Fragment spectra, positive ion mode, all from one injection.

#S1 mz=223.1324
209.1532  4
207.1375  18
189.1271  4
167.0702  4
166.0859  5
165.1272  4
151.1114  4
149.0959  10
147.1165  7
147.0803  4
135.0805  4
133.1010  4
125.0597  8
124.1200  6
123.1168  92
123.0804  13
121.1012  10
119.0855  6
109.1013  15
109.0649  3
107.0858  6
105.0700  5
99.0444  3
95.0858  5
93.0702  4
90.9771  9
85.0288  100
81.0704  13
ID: Composition C13H19O3+; not identified further. RT = 2.3 min.
Fragment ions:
  m/z 149.0959 C10H13O+
  m/z 147.1165 C11H15+
  m/z 147.0803 C10H11O+
  m/z 135.0805 C9H11O+
  m/z 133.1010 C10H13+
  m/z 125.0597 C7H9O2+
  m/z 123.1168 C9H15+
  m/z 123.0804 C8H11O+
  m/z 121.1012 C9H13+
  m/z 119.0855 C9H11+
  m/z 109.1013 C8H13+
  m/z 107.0858 C8H11+
  m/z 105.0700 C8H9+
  m/z 95.0858 C7H11+
  m/z 93.0702 C7H9+
  m/z 85.0288 C4H5O2+
  m/z 81.0704 C6H9+

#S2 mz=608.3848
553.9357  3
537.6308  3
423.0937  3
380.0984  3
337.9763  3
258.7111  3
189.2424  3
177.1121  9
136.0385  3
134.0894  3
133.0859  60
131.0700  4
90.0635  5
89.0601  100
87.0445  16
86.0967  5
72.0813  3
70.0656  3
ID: Composition C26H58NO14+; not identified further. Class: Organooxygen compounds. RT = 2.8 min.
Fragment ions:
  m/z 177.1121 C8H17O4+
  m/z 133.0859 C6H13O3+
  m/z 89.0601 C4H9O2+
  m/z 87.0445 C4H7O2+

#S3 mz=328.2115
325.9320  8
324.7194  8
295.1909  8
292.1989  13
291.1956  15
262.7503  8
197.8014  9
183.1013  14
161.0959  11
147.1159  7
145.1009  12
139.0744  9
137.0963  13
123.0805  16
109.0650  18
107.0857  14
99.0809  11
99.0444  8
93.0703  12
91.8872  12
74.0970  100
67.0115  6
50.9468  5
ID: Composition C17H30NO5+; not identified further. RT = 3.3 min.
Fragment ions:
  m/z 183.1013 C10H15O3+
  m/z 161.0959 C11H13O+
  m/z 147.1159 C11H15+
  m/z 145.1009 C11H13+
  m/z 139.0744 C8H11O2+
  m/z 137.0963 C9H13O+
  m/z 123.0805 C8H11O+
  m/z 109.0650 C7H9O+
  m/z 107.0857 C8H11+
  m/z 99.0809 C6H11O+
  m/z 99.0444 C5H7O2+
  m/z 93.0703 C7H9+
  m/z 74.0970 C4H12N+

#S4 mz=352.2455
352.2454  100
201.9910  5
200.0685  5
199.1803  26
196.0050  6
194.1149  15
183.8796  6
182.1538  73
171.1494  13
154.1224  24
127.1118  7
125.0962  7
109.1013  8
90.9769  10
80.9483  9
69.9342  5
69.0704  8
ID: Composition C18H35NNaO4+; not identified further. This ion alone may not settle the call. RT = 3.7 min.
Fragment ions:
  m/z 352.2454 C18H35NNaO4+ (precursor)
  m/z 194.1149 C9H17NNaO2+
  m/z 182.1538 C11H20NO+
  m/z 154.1224 C9H16NO+
  m/z 127.1118 C8H15O+
  m/z 125.0962 C8H13O+
  m/z 109.1013 C8H13+
  m/z 69.0704 C5H9+

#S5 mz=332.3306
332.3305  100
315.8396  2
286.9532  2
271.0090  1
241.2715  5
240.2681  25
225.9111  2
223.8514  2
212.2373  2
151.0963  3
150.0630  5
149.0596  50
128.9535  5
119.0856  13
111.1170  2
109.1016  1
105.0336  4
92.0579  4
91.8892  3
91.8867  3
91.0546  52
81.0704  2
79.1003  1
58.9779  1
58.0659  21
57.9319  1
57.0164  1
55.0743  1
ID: Composition C23H42N+; not identified further. Class: Benzene and substituted derivatives. RT = 5.6 min.
Fragment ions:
  m/z 332.3305 C23H42N+ (precursor)
  m/z 240.2681 C16H34N+
  m/z 212.2373 C14H30N+
  m/z 119.0856 C9H11+
  m/z 91.0546 C7H7+
  m/z 58.0659 C3H8N+

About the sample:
Species: Homo sapiens
MS platform: Q Exactive
Study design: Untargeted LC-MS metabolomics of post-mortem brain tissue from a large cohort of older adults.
This injection: material: brain tissue
Title: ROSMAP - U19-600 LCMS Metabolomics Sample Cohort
Keywords: brain
Repository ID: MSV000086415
